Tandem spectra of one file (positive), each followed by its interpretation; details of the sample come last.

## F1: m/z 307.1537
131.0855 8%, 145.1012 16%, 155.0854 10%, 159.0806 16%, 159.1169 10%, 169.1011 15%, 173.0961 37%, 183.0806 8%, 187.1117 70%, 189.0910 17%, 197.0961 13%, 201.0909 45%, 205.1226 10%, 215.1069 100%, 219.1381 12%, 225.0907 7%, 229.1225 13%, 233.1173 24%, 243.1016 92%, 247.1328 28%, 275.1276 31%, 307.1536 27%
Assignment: Ion formula C17H23O5+; adduct and structure open. Estimated probability 1.00. Observed at 490 s.
Peak formulas, by exact mass: m/z 131.0855 C10H11+ (loss of C7H12O5); m/z 145.1012 C11H13+ (loss of C6H10O5); m/z 155.0854 C12H11+ (loss of C5H12O5); m/z 159.0806 C11H11O+ (loss of C6H12O4); m/z 159.1169 C12H15+ (loss of C5H8O5); m/z 169.1011 C13H13+ (loss of C4H10O5); m/z 173.0961 C12H13O+ (loss of C5H10O4); m/z 187.1117 C13H15O+ (loss of C4H8O4); m/z 189.0910 C12H13O2+ (loss of C5H10O3); m/z 197.0961 C14H13O+ (loss of C3H10O4); m/z 201.0909 C13H13O2+ (loss of C4H10O3); m/z 205.1226 C13H17O2+ (loss of C4H6O3); m/z 215.1069 C14H15O2+ (loss of C3H8O3); m/z 219.1381 C14H19O2+ (loss of C3H4O3); m/z 225.0907 C15H13O2+ (loss of C2H10O3); m/z 229.1225 C15H17O2+ (loss of C2H6O3); m/z 233.1173 C14H17O3+ (loss of C3H6O2); m/z 243.1016 C15H15O3+ (loss of C2H8O2); m/z 247.1328 C15H19O3+ (loss of C2H4O2); m/z 275.1276 C16H19O4+ (loss of CH4O); m/z 307.1536 precursor

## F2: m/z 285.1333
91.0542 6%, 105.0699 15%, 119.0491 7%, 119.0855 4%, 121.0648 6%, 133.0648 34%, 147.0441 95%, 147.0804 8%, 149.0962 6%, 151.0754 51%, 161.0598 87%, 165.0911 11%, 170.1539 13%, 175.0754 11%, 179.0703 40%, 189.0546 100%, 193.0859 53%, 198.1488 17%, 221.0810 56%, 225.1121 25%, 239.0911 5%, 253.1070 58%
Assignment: C14H21O6+; most likely C14H20O6 as [M+H]+. No structure assigned. Estimated probability 0.96. Observed at 485 s.
Peak formulas, by exact mass: m/z 91.0542 C7H7+ (loss of C7H14O6); m/z 105.0699 C8H9+ (loss of C6H12O6); m/z 119.0491 C8H7O+ (loss of C6H14O5); m/z 119.0855 C9H11+ (loss of C5H10O6); m/z 121.0648 C8H9O+ (loss of C6H12O5); m/z 133.0648 C9H9O+ (loss of C5H12O5); m/z 147.0441 C9H7O2+ (loss of C5H14O4); m/z 147.0804 C10H11O+ (loss of C4H10O5); m/z 149.0962 C10H13O+ (loss of C4H8O5); m/z 151.0754 C9H11O2+ (loss of C5H10O4); m/z 165.0911 C10H13O2+ (loss of C4H8O4); m/z 175.0754 C11H11O2+ (loss of C3H10O4); m/z 179.0703 C10H11O3+ (loss of C4H10O3); m/z 189.0546 C11H9O3+ (loss of C3H12O3); m/z 193.0859 C11H13O3+ (loss of C3H8O3); m/z 221.0810 C12H13O4+ (loss of C2H8O2); m/z 225.1121 C12H17O4+ (loss of C2H4O2); m/z 239.0911 C12H15O5+ (loss of C2H6O); m/z 253.1070 C13H17O5+ (loss of CH4O)

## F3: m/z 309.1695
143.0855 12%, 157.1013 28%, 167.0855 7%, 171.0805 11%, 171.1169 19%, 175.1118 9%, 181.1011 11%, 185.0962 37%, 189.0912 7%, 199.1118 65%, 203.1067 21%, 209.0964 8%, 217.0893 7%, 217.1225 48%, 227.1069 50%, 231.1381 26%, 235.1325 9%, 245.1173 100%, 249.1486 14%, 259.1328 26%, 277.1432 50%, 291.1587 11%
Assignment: Ion formula C17H25O5+; adduct and structure open. Estimated probability 1.00. Observed at 484 s.
Peak formulas, by exact mass: m/z 143.0855 C11H11+ (loss of C6H14O5); m/z 157.1013 C12H13+ (loss of C5H12O5); m/z 167.0855 C13H11+ (loss of C4H14O5); m/z 171.1169 C13H15+ (loss of C4H10O5); m/z 175.1118 C12H15O+ (loss of C5H10O4); m/z 181.1011 C14H13+ (loss of C3H12O5); m/z 189.0912 C12H13O2+ (loss of C5H12O3); m/z 199.1118 C14H15O+ (loss of C3H10O4); m/z 203.1067 C13H15O2+ (loss of C4H10O3); m/z 209.0964 C15H13O+ (loss of C2H12O4); m/z 217.1225 C14H17O2+ (loss of C3H8O3); m/z 227.1069 C15H15O2+ (loss of C2H10O3); m/z 231.1381 C15H19O2+ (loss of C2H6O3); m/z 235.1325 C14H19O3+ (loss of C3H6O2); m/z 245.1173 C15H17O3+ (loss of C2H8O2); m/z 249.1486 C15H21O3+ (loss of C2H4O2); m/z 259.1328 C16H19O3+ (loss of CH6O2); m/z 277.1432 C16H21O4+ (loss of CH4O); m/z 291.1587 C17H23O4+ (loss of H2O)

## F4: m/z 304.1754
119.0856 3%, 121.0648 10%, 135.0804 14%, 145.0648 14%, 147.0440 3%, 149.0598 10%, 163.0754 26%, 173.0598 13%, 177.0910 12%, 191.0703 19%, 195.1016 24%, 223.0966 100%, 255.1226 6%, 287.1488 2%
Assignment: C14H26NO6+; most likely C14H22O6 as [M+NH4]+. No structure assigned. Estimated probability 0.99. Observed at 497 s.
Peak formulas, by exact mass: m/z 121.0648 C8H9O+ (loss of C6H17NO5); m/z 135.0804 C9H11O+ (loss of C5H15NO5); m/z 145.0648 C10H9O+ (loss of C4H17NO5); m/z 149.0598 C9H9O2+ (loss of C5H17NO4); m/z 163.0754 C10H11O2+ (loss of C4H15NO4); m/z 173.0598 C11H9O2+ (loss of C3H17NO4); m/z 177.0910 C11H13O2+ (loss of C3H13NO4); m/z 191.0703 C11H11O3+ (loss of C3H15NO3); m/z 195.1016 C11H15O3+ (loss of C3H11NO3); m/z 223.0966 C12H15O4+ (loss of C2H11NO2); m/z 255.1226 C13H19O5+ (loss of CH7NO)

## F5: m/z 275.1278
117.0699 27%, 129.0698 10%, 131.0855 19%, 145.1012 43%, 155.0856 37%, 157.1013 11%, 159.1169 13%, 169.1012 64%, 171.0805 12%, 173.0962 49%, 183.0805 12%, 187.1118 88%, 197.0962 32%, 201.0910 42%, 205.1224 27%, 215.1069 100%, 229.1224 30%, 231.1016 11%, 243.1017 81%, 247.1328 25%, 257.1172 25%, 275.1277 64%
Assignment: Ion formula C16H19O4+; adduct and structure open. Estimated probability 1.00. Observed at 489 s.
Peak formulas, by exact mass: m/z 117.0699 C9H9+ (loss of C7H10O4); m/z 129.0698 C10H9+ (loss of C6H10O4); m/z 131.0855 C10H11+ (loss of C6H8O4); m/z 145.1012 C11H13+ (loss of C5H6O4); m/z 155.0856 C12H11+ (loss of C4H8O4); m/z 157.1013 C12H13+ (loss of C4H6O4); m/z 159.1169 C12H15+ (loss of C4H4O4); m/z 169.1012 C13H13+ (loss of C3H6O4); m/z 171.0805 C12H11O+ (loss of C4H8O3); m/z 173.0962 C12H13O+ (loss of C4H6O3); m/z 183.0805 C13H11O+ (loss of C3H8O3); m/z 187.1118 C13H15O+ (loss of C3H4O3); m/z 197.0962 C14H13O+ (loss of C2H6O3); m/z 201.0910 C13H13O2+ (loss of C3H6O2); m/z 205.1224 C13H17O2+ (loss of C3H2O2); m/z 215.1069 C14H15O2+ (loss of C2H4O2); m/z 229.1224 C15H17O2+ (loss of CH2O2); m/z 231.1016 C14H15O3+ (loss of C2H4O); m/z 243.1017 C15H15O3+ (loss of CH4O); m/z 247.1328 C15H19O3+ (loss of CO); m/z 257.1172 C16H17O3+ (loss of H2O); m/z 275.1277 precursor

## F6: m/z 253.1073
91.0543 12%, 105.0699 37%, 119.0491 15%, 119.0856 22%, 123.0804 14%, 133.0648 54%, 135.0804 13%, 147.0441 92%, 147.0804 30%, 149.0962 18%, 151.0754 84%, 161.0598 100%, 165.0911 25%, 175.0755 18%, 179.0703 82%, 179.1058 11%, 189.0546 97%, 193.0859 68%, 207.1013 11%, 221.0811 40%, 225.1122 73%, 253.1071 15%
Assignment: Ion formula C13H17O5+; adduct and structure open. Estimated probability 1.00. Observed at 485 s.
Peak formulas, by exact mass: m/z 91.0543 C7H7+ (loss of C6H10O5); m/z 105.0699 C8H9+ (loss of C5H8O5); m/z 119.0491 C8H7O+ (loss of C5H10O4); m/z 119.0856 C9H11+ (loss of C4H6O5); m/z 123.0804 C8H11O+ (loss of C5H6O4); m/z 133.0648 C9H9O+ (loss of C4H8O4); m/z 135.0804 C9H11O+ (loss of C4H6O4); m/z 147.0441 C9H7O2+ (loss of C4H10O3); m/z 147.0804 C10H11O+ (loss of C3H6O4); m/z 149.0962 C10H13O+ (loss of C3H4O4); m/z 151.0754 C9H11O2+ (loss of C4H6O3); m/z 161.0598 C10H9O2+ (loss of C3H8O3); m/z 165.0911 C10H13O2+ (loss of C3H4O3); m/z 175.0755 C11H11O2+ (loss of C2H6O3); m/z 179.0703 C10H11O3+ (loss of C3H6O2); m/z 179.1058 C11H15O2+ (loss of C2H2O3); m/z 189.0546 C11H9O3+ (loss of C2H8O2); m/z 193.0859 C11H13O3+ (loss of C2H4O2); m/z 207.1013 C12H15O3+ (loss of CH2O2); m/z 221.0811 C12H13O4+ (loss of CH4O); m/z 225.1122 C12H17O4+ (loss of CO); m/z 253.1071 precursor

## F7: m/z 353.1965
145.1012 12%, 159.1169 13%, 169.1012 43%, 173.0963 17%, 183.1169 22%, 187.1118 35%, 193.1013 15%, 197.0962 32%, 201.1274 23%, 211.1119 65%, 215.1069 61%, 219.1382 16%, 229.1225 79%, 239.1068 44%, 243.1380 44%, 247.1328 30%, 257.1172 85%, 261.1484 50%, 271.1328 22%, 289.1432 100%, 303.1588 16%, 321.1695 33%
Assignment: C19H29O6+; most likely C19H28O6 as [M+H]+. No structure assigned. Estimated probability 0.91. Observed at 485 s.
Peak formulas, by exact mass: m/z 145.1012 C11H13+; m/z 159.1169 C12H15+ (loss of C7H14O6); m/z 169.1012 C13H13+ (loss of C6H16O6); m/z 173.0963 C12H13O+ (loss of C7H16O5); m/z 183.1169 C14H15+ (loss of C5H14O6); m/z 187.1118 C13H15O+ (loss of C6H14O5); m/z 193.1013 C15H13+ (loss of C4H16O6); m/z 201.1274 C14H17O+ (loss of C5H12O5); m/z 219.1382 C14H19O2+ (loss of C5H10O4); m/z 239.1068 C16H15O2+ (loss of C3H14O4); m/z 243.1380 C16H19O2+ (loss of C3H10O4); m/z 247.1328 C15H19O3+ (loss of C4H10O3); m/z 257.1172 C16H17O3+ (loss of C3H12O3); m/z 261.1484 C16H21O3+ (loss of C3H8O3); m/z 271.1328 C17H19O3+ (loss of C2H10O3); m/z 289.1432 C17H21O4+ (loss of C2H8O2); m/z 303.1588 C18H23O4+ (loss of CH6O2); m/z 321.1695 C18H25O5+ (loss of CH4O)

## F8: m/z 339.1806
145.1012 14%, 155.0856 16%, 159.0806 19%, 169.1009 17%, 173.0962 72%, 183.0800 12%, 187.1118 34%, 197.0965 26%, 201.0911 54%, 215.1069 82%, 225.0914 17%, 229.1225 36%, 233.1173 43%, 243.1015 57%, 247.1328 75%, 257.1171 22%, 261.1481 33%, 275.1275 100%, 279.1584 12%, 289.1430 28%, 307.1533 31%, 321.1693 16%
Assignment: C18H27O6+; most likely C18H26O6 as [M+H]+. No structure assigned. Estimated probability 0.90. Observed at 490 s.
Peak formulas, by exact mass: m/z 145.1012 C11H13+ (loss of C7H14O6); m/z 155.0856 C12H11+ (loss of C6H16O6); m/z 159.0806 C11H11O+ (loss of C7H16O5); m/z 169.1009 C13H13+ (loss of C5H14O6); m/z 173.0962 C12H13O+ (loss of C6H14O5); m/z 183.0800 C13H11O+ (loss of C5H16O5); m/z 187.1118 C13H15O+ (loss of C5H12O5); m/z 225.0914 C15H13O2+ (loss of C3H14O4); m/z 229.1225 C15H17O2+ (loss of C3H10O4); m/z 233.1173 C14H17O3+ (loss of C4H10O3); m/z 243.1015 C15H15O3+ (loss of C3H12O3); m/z 247.1328 C15H19O3+ (loss of C3H8O3); m/z 257.1171 C16H17O3+ (loss of C2H10O3); m/z 261.1481 C16H21O3+ (loss of C2H6O3); m/z 275.1275 C16H19O4+ (loss of C2H8O2); m/z 279.1584 C16H23O4+ (loss of C2H4O2); m/z 289.1430 C17H21O4+ (loss of CH6O2); m/z 307.1533 C17H23O5+ (loss of CH4O); m/z 321.1693 C18H25O5+ (loss of H2O)

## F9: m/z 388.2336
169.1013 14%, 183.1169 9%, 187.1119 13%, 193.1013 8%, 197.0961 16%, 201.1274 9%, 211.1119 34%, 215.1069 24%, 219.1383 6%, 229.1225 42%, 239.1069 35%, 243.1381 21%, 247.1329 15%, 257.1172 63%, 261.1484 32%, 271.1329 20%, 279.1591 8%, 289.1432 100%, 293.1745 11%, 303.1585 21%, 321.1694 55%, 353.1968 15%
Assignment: C19H34NO7+; most likely C19H30O7 as [M+NH4]+. No structure assigned. Estimated probability 0.97. Observed at 486 s.
Peak formulas, by exact mass: m/z 169.1013 C13H13+; m/z 183.1169 C14H15+; m/z 187.1119 C13H15O+; m/z 193.1013 C15H13+ (loss of C4H21NO7); m/z 197.0961 C14H13O+ (loss of C5H21NO6); m/z 201.1274 C14H17O+ (loss of C5H17NO6); m/z 211.1119 C15H15O+ (loss of C4H19NO6); m/z 243.1381 C16H19O2+ (loss of C3H15NO5); m/z 257.1172 C16H17O3+ (loss of C3H17NO4); m/z 261.1484 C16H21O3+ (loss of C3H13NO4); m/z 271.1329 C17H19O3+ (loss of C2H15NO4); m/z 279.1591 C16H23O4+ (loss of C3H11NO3); m/z 289.1432 C17H21O4+ (loss of C2H13NO3); m/z 293.1745 C17H25O4+ (loss of C2H9NO3); m/z 303.1585 C18H23O4+ (loss of CH11NO3); m/z 321.1694 C18H25O5+ (loss of CH9NO2); m/z 353.1968 C19H29O6+ (loss of H2O + NH3)

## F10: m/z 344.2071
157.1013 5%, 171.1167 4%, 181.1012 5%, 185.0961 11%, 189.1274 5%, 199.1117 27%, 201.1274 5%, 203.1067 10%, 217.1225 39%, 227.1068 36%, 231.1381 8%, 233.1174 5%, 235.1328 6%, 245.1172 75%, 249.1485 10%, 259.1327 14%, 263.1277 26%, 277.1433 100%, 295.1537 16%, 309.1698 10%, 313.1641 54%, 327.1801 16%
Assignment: C17H30NO6+; most likely C17H26O6 as [M+NH4]+. No structure assigned. Estimated probability 0.98. Observed at 498 s.
Peak formulas, by exact mass: m/z 157.1013 C12H13+ (loss of C5H17NO6); m/z 171.1167 C13H15+ (loss of C4H15NO6); m/z 181.1012 C14H13+ (loss of C3H17NO6); m/z 185.0961 C13H13O+ (loss of C4H17NO5); m/z 189.1274 C13H17O+ (loss of C4H13NO5); m/z 199.1117 C14H15O+ (loss of C3H15NO5); m/z 201.1274 C14H17O+ (loss of C3H13NO5); m/z 217.1225 C14H17O2+ (loss of C3H13NO4); m/z 227.1068 C15H15O2+ (loss of C2H15NO4); m/z 231.1381 C15H19O2+ (loss of C2H11NO4); m/z 233.1174 C14H17O3+ (loss of C3H13NO3); m/z 235.1328 C14H19O3+ (loss of C3H11NO3); m/z 245.1172 C15H17O3+ (loss of C2H13NO3); m/z 249.1485 C15H21O3+ (loss of C2H9NO3); m/z 259.1327 C16H19O3+ (loss of CH11NO3); m/z 263.1277 C15H19O4+ (loss of C2H11NO2); m/z 277.1433 C16H21O4+ (loss of CH9NO2); m/z 295.1537 C16H23O5+ (loss of CH7NO); m/z 309.1698 C17H25O5+ (loss of H2O + NH3); m/z 313.1641 C16H25O6+ (loss of CH5N); m/z 327.1801 C17H27O6+ (loss of NH3)

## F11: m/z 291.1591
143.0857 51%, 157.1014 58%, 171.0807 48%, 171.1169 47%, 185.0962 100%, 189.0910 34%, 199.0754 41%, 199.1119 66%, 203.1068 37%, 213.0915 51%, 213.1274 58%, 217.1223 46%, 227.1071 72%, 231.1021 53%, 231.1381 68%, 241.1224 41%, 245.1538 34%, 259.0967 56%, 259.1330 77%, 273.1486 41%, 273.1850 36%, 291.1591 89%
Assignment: Ion formula C17H23O4+; adduct and structure open. Estimated probability 1.00. Observed at 487 s.
Peak formulas, by exact mass: m/z 143.0857 C11H11+ (loss of C6H12O4); m/z 157.1014 C12H13+ (loss of C5H10O4); m/z 171.0807 C12H11O+ (loss of C5H12O3); m/z 171.1169 C13H15+ (loss of C4H8O4); m/z 185.0962 C13H13O+ (loss of C4H10O3); m/z 189.0910 C12H13O2+ (loss of C5H10O2); m/z 199.1119 C14H15O+ (loss of C3H8O3); m/z 203.1068 C13H15O2+ (loss of C4H8O2); m/z 213.0915 C14H13O2+ (loss of C3H10O2); m/z 213.1274 C15H17O+ (loss of C2H6O3); m/z 217.1223 C14H17O2+ (loss of C3H6O2); m/z 227.1071 C15H15O2+ (loss of C2H8O2); m/z 231.1021 C14H15O3+ (loss of C3H8O); m/z 231.1381 C15H19O2+ (loss of C2H4O2); m/z 241.1224 C16H17O2+ (loss of CH6O2); m/z 245.1538 C16H21O2+ (loss of CH2O2); m/z 259.1330 C16H19O3+ (loss of CH4O); m/z 273.1486 C17H21O3+ (loss of H2O); m/z 291.1591 precursor

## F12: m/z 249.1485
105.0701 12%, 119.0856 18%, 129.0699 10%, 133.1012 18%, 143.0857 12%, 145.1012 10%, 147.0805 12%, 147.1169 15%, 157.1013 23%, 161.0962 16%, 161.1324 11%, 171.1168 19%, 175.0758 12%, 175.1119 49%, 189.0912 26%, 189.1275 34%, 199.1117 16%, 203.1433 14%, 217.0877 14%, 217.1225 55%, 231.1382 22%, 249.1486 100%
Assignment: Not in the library, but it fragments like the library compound (CC1C(=O)OC2C1CCC1(C)C(=O)C(=O)C(O)C(C)C21) offset by -31.9898 = -O2. (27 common, 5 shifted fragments) Formula C15H20O3, [M+H]+. The scaffold is a hypothesis. Observed at 482 s.
Peak formulas, by exact mass: m/z 105.0701 C8H9+ (loss of C7H12O3); m/z 119.0856 C9H11+ (loss of C6H10O3); m/z 129.0699 C10H9+ (loss of C5H12O3); m/z 133.1012 C10H13+ (loss of C5H8O3); m/z 143.0857 C11H11+ (loss of C4H10O3); m/z 145.1012 C11H13+ (loss of C4H8O3); m/z 147.0805 C10H11O+ (loss of C5H10O2); m/z 147.1169 C11H15+ (loss of C4H6O3); m/z 157.1013 C12H13+ (loss of C3H8O3); m/z 161.0962 C11H13O+ (loss of C4H8O2); m/z 161.1324 C12H17+ (loss of C3H4O3); m/z 171.1168 C13H15+ (loss of C2H6O3); m/z 175.0758 C11H11O2+ (loss of C4H10O); m/z 175.1119 C12H15O+ (loss of C3H6O2); m/z 189.0912 C12H13O2+ (loss of C3H8O); m/z 189.1275 C13H17O+ (loss of C2H4O2); m/z 199.1117 C14H15O+ (loss of CH6O2); m/z 203.1433 C14H19O+ (loss of CH2O2); m/z 217.1225 C14H17O2+ (loss of CH4O); m/z 231.1382 C15H19O2+ (loss of H2O); m/z 249.1486 precursor

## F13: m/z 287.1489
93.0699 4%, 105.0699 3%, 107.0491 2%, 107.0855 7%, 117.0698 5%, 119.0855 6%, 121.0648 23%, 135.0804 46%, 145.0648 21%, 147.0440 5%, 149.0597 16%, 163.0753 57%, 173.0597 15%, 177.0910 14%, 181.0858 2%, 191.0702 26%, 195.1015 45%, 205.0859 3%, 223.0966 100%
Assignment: C14H23O6+; most likely C14H22O6 as [M+H]+. No structure assigned. Estimated probability 0.99. Observed at 496 s.
Peak formulas, by exact mass: m/z 93.0699 C7H9+ (loss of C7H14O6); m/z 107.0855 C8H11+ (loss of C6H12O6); m/z 117.0698 C9H9+ (loss of C5H14O6); m/z 119.0855 C9H11+ (loss of C5H12O6); m/z 121.0648 C8H9O+ (loss of C6H14O5); m/z 135.0804 C9H11O+ (loss of C5H12O5); m/z 145.0648 C10H9O+ (loss of C4H14O5); m/z 147.0440 C9H7O2+ (loss of C5H16O4); m/z 149.0597 C9H9O2+ (loss of C5H14O4); m/z 173.0597 C11H9O2+ (loss of C3H14O4); m/z 177.0910 C11H13O2+ (loss of C3H10O4); m/z 191.0702 C11H11O3+ (loss of C3H12O3); m/z 195.1015 C11H15O3+ (loss of C3H8O3); m/z 223.0966 C12H15O4+ (loss of C2H8O2)

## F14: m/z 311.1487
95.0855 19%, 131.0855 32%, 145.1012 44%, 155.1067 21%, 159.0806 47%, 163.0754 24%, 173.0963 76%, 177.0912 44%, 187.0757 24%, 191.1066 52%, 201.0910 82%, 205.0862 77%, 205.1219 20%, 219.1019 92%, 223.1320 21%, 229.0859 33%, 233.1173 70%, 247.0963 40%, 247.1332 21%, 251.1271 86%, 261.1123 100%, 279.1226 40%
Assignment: C16H23O6+; most likely C16H22O6 as [M+H]+. No structure assigned. Estimated probability 0.85. Observed at 492 s.
Peak formulas, by exact mass: m/z 95.0855 C7H11+; m/z 131.0855 C10H11+ (loss of C6H12O6); m/z 145.1012 C11H13+ (loss of C5H10O6); m/z 155.1067 C9H15O2+ (loss of C7H8O4); m/z 159.0806 C11H11O+ (loss of C5H12O5); m/z 163.0754 C10H11O2+ (loss of C6H12O4); m/z 173.0963 C12H13O+ (loss of C4H10O5); m/z 177.0912 C11H13O2+ (loss of C5H10O4); m/z 191.1066 C12H15O2+ (loss of C4H8O4); m/z 201.0910 C13H13O2+ (loss of C3H10O4); m/z 205.0862 C12H13O3+ (loss of C4H10O3); m/z 205.1219 C13H17O2+ (loss of C3H6O4); m/z 219.1019 C13H15O3+ (loss of C3H8O3); m/z 223.1320 C13H19O3+ (loss of C3H4O3); m/z 229.0859 C14H13O3+ (loss of C2H10O3); m/z 233.1173 C14H17O3+ (loss of C2H6O3); m/z 247.0963 C14H15O4+ (loss of C2H8O2); m/z 247.1332 C15H19O3+ (loss of CH2O2 + H2O); m/z 251.1271 C14H19O4+ (loss of C2H4O2); m/z 261.1123 C15H17O4+ (loss of CH6O2); m/z 279.1226 C15H19O5+ (loss of CH4O)

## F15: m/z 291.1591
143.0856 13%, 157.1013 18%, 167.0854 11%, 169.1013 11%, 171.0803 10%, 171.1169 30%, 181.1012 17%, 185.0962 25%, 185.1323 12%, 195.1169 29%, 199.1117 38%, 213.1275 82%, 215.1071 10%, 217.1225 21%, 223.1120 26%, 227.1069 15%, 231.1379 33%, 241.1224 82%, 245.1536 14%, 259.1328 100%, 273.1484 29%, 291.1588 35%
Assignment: Ion formula C17H23O4+; adduct and structure open. Estimated probability 1.00. Observed at 496 s.
Peak formulas, by exact mass: m/z 143.0856 C11H11+ (loss of C6H12O4); m/z 157.1013 C12H13+ (loss of C5H10O4); m/z 169.1013 C13H13+ (loss of C4H10O4); m/z 171.0803 C12H11O+ (loss of C5H12O3); m/z 171.1169 C13H15+ (loss of C4H8O4); m/z 181.1012 C14H13+ (loss of C3H10O4); m/z 185.0962 C13H13O+ (loss of C4H10O3); m/z 185.1323 C14H17+ (loss of C3H6O4); m/z 195.1169 C15H15+ (loss of C2H8O4); m/z 199.1117 C14H15O+ (loss of C3H8O3); m/z 213.1275 C15H17O+ (loss of C2H6O3); m/z 215.1071 C14H15O2+ (loss of C3H8O2); m/z 217.1225 C14H17O2+ (loss of C3H6O2); m/z 223.1120 C16H15O+ (loss of CH8O3); m/z 227.1069 C15H15O2+ (loss of C2H8O2); m/z 231.1379 C15H19O2+ (loss of C2H4O2); m/z 241.1224 C16H17O2+ (loss of CH6O2); m/z 245.1536 C16H21O2+ (loss of CH2O2); m/z 259.1328 C16H19O3+ (loss of CH4O); m/z 273.1484 C17H21O3+ (loss of H2O); m/z 291.1588 precursor

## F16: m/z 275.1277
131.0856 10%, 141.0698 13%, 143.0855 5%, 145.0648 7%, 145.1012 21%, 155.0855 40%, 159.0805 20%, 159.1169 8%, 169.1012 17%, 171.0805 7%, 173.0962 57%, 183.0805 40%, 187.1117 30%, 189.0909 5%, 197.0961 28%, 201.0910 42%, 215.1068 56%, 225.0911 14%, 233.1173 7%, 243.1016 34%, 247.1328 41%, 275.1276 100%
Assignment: Ion formula C16H19O4+; adduct and structure open. Estimated probability 1.00. Observed at 498 s.
Peak formulas, by exact mass: m/z 131.0856 C10H11+ (loss of C6H8O4); m/z 141.0698 C11H9+ (loss of C5H10O4); m/z 143.0855 C11H11+ (loss of C5H8O4); m/z 145.0648 C10H9O+ (loss of C6H10O3); m/z 145.1012 C11H13+ (loss of C5H6O4); m/z 155.0855 C12H11+ (loss of C4H8O4); m/z 159.0805 C11H11O+ (loss of C5H8O3); m/z 159.1169 C12H15+ (loss of C4H4O4); m/z 169.1012 C13H13+ (loss of C3H6O4); m/z 171.0805 C12H11O+ (loss of C4H8O3); m/z 173.0962 C12H13O+ (loss of C4H6O3); m/z 183.0805 C13H11O+ (loss of C3H8O3); m/z 187.1117 C13H15O+ (loss of C3H4O3); m/z 189.0909 C12H13O2+ (loss of C4H6O2); m/z 197.0961 C14H13O+ (loss of C2H6O3); m/z 201.0910 C13H13O2+ (loss of C3H6O2); m/z 215.1068 C14H15O2+ (loss of C2H4O2); m/z 225.0911 C15H13O2+ (loss of CH6O2); m/z 233.1173 C14H17O3+ (loss of C2H2O); m/z 243.1016 C15H15O3+ (loss of CH4O); m/z 247.1328 C15H19O3+ (loss of CO); m/z 275.1276 precursor

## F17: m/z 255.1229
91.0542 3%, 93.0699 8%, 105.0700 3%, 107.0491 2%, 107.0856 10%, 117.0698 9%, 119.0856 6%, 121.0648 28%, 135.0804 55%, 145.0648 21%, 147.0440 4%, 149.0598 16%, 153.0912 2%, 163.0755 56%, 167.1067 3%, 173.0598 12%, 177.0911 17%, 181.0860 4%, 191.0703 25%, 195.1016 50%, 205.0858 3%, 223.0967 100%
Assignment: C13H19O5+; most likely C13H18O5 as [M+H]+. No structure assigned. Estimated probability 0.94. Observed at 497 s.
Peak formulas, by exact mass: m/z 93.0699 C7H9+ (loss of C6H10O5); m/z 107.0856 C8H11+ (loss of C5H8O5); m/z 117.0698 C9H9+ (loss of C4H10O5); m/z 119.0856 C9H11+ (loss of C4H8O5); m/z 121.0648 C8H9O+ (loss of C5H10O4); m/z 135.0804 C9H11O+ (loss of C4H8O4); m/z 145.0648 C10H9O+ (loss of C3H10O4); m/z 149.0598 C9H9O2+ (loss of C4H10O3); m/z 163.0755 C10H11O2+ (loss of C3H8O3); m/z 173.0598 C11H9O2+ (loss of C2H10O3); m/z 177.0911 C11H13O2+ (loss of C2H6O3); m/z 181.0860 C10H13O3+ (loss of C3H6O2); m/z 191.0703 C11H11O3+ (loss of C2H8O2); m/z 195.1016 C11H15O3+ (loss of C2H4O2); m/z 223.0967 C12H15O4+ (loss of CH4O)

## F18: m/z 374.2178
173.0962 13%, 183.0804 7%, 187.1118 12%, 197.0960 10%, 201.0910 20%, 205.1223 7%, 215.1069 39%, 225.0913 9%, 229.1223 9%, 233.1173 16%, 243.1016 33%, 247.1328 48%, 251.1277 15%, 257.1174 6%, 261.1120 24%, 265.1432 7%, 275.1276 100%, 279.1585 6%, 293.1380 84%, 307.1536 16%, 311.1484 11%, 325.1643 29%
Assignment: C18H32NO7+; most likely C18H28O7 as [M+NH4]+. No structure assigned. Estimated probability 0.99. Observed at 494 s.
Peak formulas, by exact mass: m/z 173.0962 C12H13O+; m/z 183.0804 C13H11O+ (loss of C5H21NO6); m/z 187.1118 C13H15O+ (loss of C5H17NO6); m/z 197.0960 C14H13O+ (loss of C4H19NO6); m/z 201.0910 C13H13O2+ (loss of C5H19NO5); m/z 205.1223 C13H17O2+ (loss of C5H15NO5); m/z 229.1223 C15H17O2+ (loss of C3H15NO5); m/z 243.1016 C15H15O3+ (loss of C3H17NO4); m/z 247.1328 C15H19O3+ (loss of C3H13NO4); m/z 257.1174 C16H17O3+ (loss of C2H15NO4); m/z 261.1120 C15H17O4+ (loss of C3H15NO3); m/z 265.1432 C15H21O4+ (loss of C3H11NO3); m/z 275.1276 C16H19O4+ (loss of C2H13NO3); m/z 279.1585 C16H23O4+ (loss of C2H9NO3); m/z 293.1380 C16H21O5+ (loss of C2H11NO2); m/z 307.1536 C17H23O5+ (loss of CH9NO2); m/z 311.1484 C16H23O6+ (loss of C2H9NO); m/z 325.1643 C17H25O6+ (loss of CH7NO)

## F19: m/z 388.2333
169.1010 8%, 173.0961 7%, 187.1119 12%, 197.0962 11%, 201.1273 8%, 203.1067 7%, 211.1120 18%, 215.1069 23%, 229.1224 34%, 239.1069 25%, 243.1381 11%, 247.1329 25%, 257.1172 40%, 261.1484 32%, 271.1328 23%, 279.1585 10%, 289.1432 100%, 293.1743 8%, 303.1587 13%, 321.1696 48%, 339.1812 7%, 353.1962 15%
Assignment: C19H34NO7+; most likely C19H30O7 as [M+NH4]+. No structure assigned. Estimated probability 0.98. Observed at 493 s.
Peak formulas, by exact mass: m/z 169.1010 C13H13+; m/z 173.0961 C12H13O+; m/z 187.1119 C13H15O+; m/z 197.0962 C14H13O+ (loss of C5H21NO6); m/z 201.1273 C14H17O+ (loss of C5H17NO6); m/z 203.1067 C13H15O2+ (loss of C6H19NO5); m/z 211.1120 C15H15O+ (loss of C4H19NO6); m/z 243.1381 C16H19O2+ (loss of C3H15NO5); m/z 257.1172 C16H17O3+ (loss of C3H17NO4); m/z 261.1484 C16H21O3+ (loss of C3H13NO4); m/z 271.1328 C17H19O3+ (loss of C2H15NO4); m/z 279.1585 C16H23O4+ (loss of C3H11NO3); m/z 289.1432 C17H21O4+ (loss of C2H13NO3); m/z 293.1743 C17H25O4+ (loss of C2H9NO3); m/z 303.1587 C18H23O4+ (loss of CH11NO3); m/z 321.1696 C18H25O5+ (loss of CH9NO2); m/z 339.1812 C18H27O6+ (loss of CH7NO); m/z 353.1962 C19H29O6+ (loss of H2O + NH3)

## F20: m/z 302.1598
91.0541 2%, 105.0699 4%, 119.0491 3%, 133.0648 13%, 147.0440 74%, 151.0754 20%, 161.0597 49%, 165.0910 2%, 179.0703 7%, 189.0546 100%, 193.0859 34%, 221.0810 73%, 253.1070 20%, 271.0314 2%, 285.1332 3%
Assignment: C14H24NO6+; most likely C14H20O6 as [M+NH4]+. No structure assigned. Estimated probability 0.99. Observed at 486 s.
Peak formulas, by exact mass: m/z 105.0699 C8H9+ (loss of C6H15NO6); m/z 133.0648 C9H9O+ (loss of C5H15NO5); m/z 147.0440 C9H7O2+ (loss of C5H17NO4); m/z 151.0754 C9H11O2+ (loss of C5H13NO4); m/z 161.0597 C10H9O2+ (loss of C4H15NO4); m/z 189.0546 C11H9O3+ (loss of C3H15NO3); m/z 193.0859 C11H13O3+ (loss of C3H11NO3); m/z 221.0810 C12H13O4+ (loss of C2H11NO2); m/z 253.1070 C13H17O5+ (loss of CH7NO)

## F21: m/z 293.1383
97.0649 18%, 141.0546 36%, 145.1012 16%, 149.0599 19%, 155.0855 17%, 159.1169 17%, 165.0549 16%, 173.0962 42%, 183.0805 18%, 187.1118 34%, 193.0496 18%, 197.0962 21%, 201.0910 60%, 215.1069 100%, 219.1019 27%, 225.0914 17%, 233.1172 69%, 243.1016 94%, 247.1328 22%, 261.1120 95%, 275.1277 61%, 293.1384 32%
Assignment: Ion formula C16H21O5+; adduct and structure open. Estimated probability 1.00. Observed at 493 s.
Peak formulas, by exact mass: m/z 97.0649 C6H9O+ (loss of C10H12O4); m/z 141.0546 C7H9O3+ (loss of C9H12O2); m/z 145.1012 C11H13+ (loss of C5H8O5); m/z 149.0599 C9H9O2+ (loss of C7H12O3); m/z 155.0855 C12H11+ (loss of C4H10O5); m/z 159.1169 C12H15+ (loss of C4H6O5); m/z 165.0549 C9H9O3+ (loss of C7H12O2); m/z 173.0962 C12H13O+ (loss of C4H8O4); m/z 183.0805 C13H11O+ (loss of C3H10O4); m/z 187.1118 C13H15O+ (loss of C3H6O4); m/z 193.0496 C10H9O4+ (loss of C6H12O); m/z 197.0962 C14H13O+ (loss of C2H8O4); m/z 201.0910 C13H13O2+ (loss of C3H8O3); m/z 215.1069 C14H15O2+ (loss of C2H6O3); m/z 219.1019 C13H15O3+ (loss of C3H6O2); m/z 225.0914 C15H13O2+ (loss of CH8O3); m/z 233.1172 C14H17O3+ (loss of C2H4O2); m/z 243.1016 C15H15O3+ (loss of CH6O2); m/z 247.1328 C15H19O3+ (loss of CH2O2); m/z 261.1120 C15H17O4+ (loss of CH4O); m/z 275.1277 C16H19O4+ (loss of H2O); m/z 293.1384 precursor

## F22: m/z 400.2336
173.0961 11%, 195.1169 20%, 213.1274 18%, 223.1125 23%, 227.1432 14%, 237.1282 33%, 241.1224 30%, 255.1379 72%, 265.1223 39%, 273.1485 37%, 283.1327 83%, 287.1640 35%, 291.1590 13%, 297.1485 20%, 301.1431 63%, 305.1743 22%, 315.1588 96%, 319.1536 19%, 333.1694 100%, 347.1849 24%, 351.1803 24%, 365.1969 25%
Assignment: C20H34NO7+; most likely C20H30O7 as [M+NH4]+. No structure assigned. Estimated probability 0.98. Observed at 486 s.
Peak formulas, by exact mass: m/z 173.0961 C12H13O+; m/z 195.1169 C15H15+; m/z 213.1274 C15H17O+ (loss of C5H17NO6); m/z 237.1282 C17H17O+ (loss of C3H17NO6); m/z 255.1379 C17H19O2+ (loss of C3H15NO5); m/z 273.1485 C17H21O3+ (loss of C3H13NO4); m/z 283.1327 C18H19O3+ (loss of C2H15NO4); m/z 287.1640 C18H23O3+ (loss of C2H11NO4); m/z 291.1590 C17H23O4+ (loss of C3H11NO3); m/z 297.1485 C19H21O3+ (loss of CH13NO4); m/z 301.1431 C18H21O4+ (loss of C2H13NO3); m/z 305.1743 C18H25O4+ (loss of C2H9NO3); m/z 315.1588 C19H23O4+ (loss of CH11NO3); m/z 319.1536 C18H23O5+ (loss of C2H11NO2); m/z 333.1694 C19H25O5+ (loss of CH9NO2); m/z 347.1849 C20H27O5+ (loss of 2 H2O + NH3); m/z 351.1803 C19H27O6+ (loss of CH7NO); m/z 365.1969 C20H29O6+ (loss of H2O + NH3)

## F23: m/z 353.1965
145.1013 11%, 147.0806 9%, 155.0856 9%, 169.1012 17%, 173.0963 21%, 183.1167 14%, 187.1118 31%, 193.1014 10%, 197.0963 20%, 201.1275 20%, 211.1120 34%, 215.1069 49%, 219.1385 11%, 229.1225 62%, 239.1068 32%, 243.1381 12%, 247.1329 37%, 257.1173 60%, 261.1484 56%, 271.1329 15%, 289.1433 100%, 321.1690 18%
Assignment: C19H29O6+; most likely C19H28O6 as [M+H]+. No structure assigned. Estimated probability 0.92. Observed at 494 s.
Peak formulas, by exact mass: m/z 145.1013 C11H13+; m/z 147.0806 C10H11O+; m/z 155.0856 C12H11+ (loss of C7H18O6); m/z 169.1012 C13H13+ (loss of C6H16O6); m/z 173.0963 C12H13O+ (loss of C7H16O5); m/z 183.1167 C14H15+ (loss of C5H14O6); m/z 187.1118 C13H15O+ (loss of C6H14O5); m/z 193.1014 C15H13+ (loss of C4H16O6); m/z 201.1275 C14H17O+ (loss of C5H12O5); m/z 219.1385 C14H19O2+ (loss of C5H10O4); m/z 239.1068 C16H15O2+ (loss of C3H14O4); m/z 243.1381 C16H19O2+ (loss of C3H10O4); m/z 247.1329 C15H19O3+ (loss of C4H10O3); m/z 257.1173 C16H17O3+ (loss of C3H12O3); m/z 261.1484 C16H21O3+ (loss of C3H8O3); m/z 271.1329 C17H19O3+ (loss of C2H10O3); m/z 289.1433 C17H21O4+ (loss of C2H8O2); m/z 321.1690 C18H25O5+ (loss of CH4O)

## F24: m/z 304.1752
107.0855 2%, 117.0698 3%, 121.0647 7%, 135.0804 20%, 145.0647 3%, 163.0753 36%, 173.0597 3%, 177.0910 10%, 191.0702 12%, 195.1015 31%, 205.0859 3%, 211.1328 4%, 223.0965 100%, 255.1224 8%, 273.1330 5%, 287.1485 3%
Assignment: C14H26NO6+; most likely C14H22O6 as [M+NH4]+. No structure assigned. Estimated probability 1.00. Observed at 491 s.
Peak formulas, by exact mass: m/z 121.0647 C8H9O+ (loss of C6H17NO5); m/z 135.0804 C9H11O+ (loss of C5H15NO5); m/z 163.0753 C10H11O2+ (loss of C4H15NO4); m/z 177.0910 C11H13O2+ (loss of C3H13NO4); m/z 191.0702 C11H11O3+ (loss of C3H15NO3); m/z 195.1015 C11H15O3+ (loss of C3H11NO3); m/z 223.0965 C12H15O4+ (loss of C2H11NO2); m/z 255.1224 C13H19O5+ (loss of CH7NO); m/z 273.1330 C13H21O6+ (loss of CH5N)

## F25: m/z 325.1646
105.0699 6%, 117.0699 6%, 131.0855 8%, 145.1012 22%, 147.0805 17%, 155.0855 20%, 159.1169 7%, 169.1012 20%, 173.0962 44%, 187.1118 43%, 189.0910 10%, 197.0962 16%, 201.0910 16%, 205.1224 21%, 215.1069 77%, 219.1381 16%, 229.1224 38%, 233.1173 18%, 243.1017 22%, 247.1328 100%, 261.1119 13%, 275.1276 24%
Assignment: Ion formula C17H25O6+; adduct and structure open. Estimated probability 1.00. Observed at 490 s.
Peak formulas, by exact mass: m/z 105.0699 C8H9+; m/z 117.0699 C9H9+; m/z 131.0855 C10H11+ (loss of C7H14O6); m/z 145.1012 C11H13+ (loss of C6H12O6); m/z 147.0805 C10H11O+ (loss of C7H14O5); m/z 155.0855 C12H11+ (loss of C5H14O6); m/z 159.1169 C12H15+ (loss of C5H10O6); m/z 169.1012 C13H13+ (loss of C4H12O6); m/z 173.0962 C12H13O+ (loss of C5H12O5); m/z 187.1118 C13H15O+ (loss of C4H10O5); m/z 189.0910 C12H13O2+ (loss of C5H12O4); m/z 197.0962 C14H13O+ (loss of C3H12O5); m/z 205.1224 C13H17O2+ (loss of C4H8O4); m/z 215.1069 C14H15O2+ (loss of C3H10O4); m/z 219.1381 C14H19O2+ (loss of C3H6O4); m/z 229.1224 C15H17O2+ (loss of C2H8O4); m/z 233.1173 C14H17O3+ (loss of C3H8O3); m/z 243.1017 C15H15O3+ (loss of C2H10O3); m/z 247.1328 C15H19O3+ (loss of C2H6O3); m/z 261.1119 C15H17O4+ (loss of C2H8O2); m/z 275.1276 C16H19O4+ (loss of CH6O2)

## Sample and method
Source given for the study: environmental samples
Instrument: Q Exactive
Extract: solid phase extraction (PPL), methanol
Method: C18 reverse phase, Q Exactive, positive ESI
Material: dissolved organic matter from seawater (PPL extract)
Data set: Lab ETNP 2017 and 2018
Tags: DOM, marine metabolomes
Repository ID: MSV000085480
